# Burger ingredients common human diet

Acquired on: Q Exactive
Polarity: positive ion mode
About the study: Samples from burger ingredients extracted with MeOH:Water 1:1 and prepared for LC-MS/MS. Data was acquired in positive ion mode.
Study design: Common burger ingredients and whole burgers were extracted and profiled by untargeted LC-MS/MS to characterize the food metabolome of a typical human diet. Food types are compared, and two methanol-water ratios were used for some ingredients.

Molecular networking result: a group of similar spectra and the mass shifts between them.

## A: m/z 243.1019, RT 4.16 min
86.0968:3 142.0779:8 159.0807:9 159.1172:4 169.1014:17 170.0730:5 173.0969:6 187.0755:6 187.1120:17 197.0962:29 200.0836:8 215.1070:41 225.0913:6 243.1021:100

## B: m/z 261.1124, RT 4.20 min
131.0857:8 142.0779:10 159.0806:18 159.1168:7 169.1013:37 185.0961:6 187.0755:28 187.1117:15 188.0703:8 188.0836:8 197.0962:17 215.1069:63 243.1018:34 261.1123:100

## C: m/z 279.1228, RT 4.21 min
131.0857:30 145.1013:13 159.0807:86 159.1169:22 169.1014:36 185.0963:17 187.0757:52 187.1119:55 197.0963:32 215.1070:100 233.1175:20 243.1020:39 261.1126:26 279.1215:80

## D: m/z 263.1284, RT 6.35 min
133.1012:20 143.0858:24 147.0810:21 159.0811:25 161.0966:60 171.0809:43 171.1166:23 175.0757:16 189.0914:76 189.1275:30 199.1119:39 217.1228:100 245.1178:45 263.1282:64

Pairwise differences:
B to C: +18.0104, +H2O
A to B: +18.0105, +H2O
B to D: +2.0159, +H2

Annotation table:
C: C15H18O5, seen as [M+H]+. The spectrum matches 11-B,13-Dihydro-lactucin, CC1=C2C(=O)C=C(CO)C2C2OC(=O)C(C)C2C(O)C1 (MSI level 2).
B: Composition C15H17O4+; not identified further.
A: Composition C15H15O3+; not identified further.
D: C15H19O4+; most likely C15H18O4 as [M+H]+. No structure assigned. Likely class: Prenol lipids.
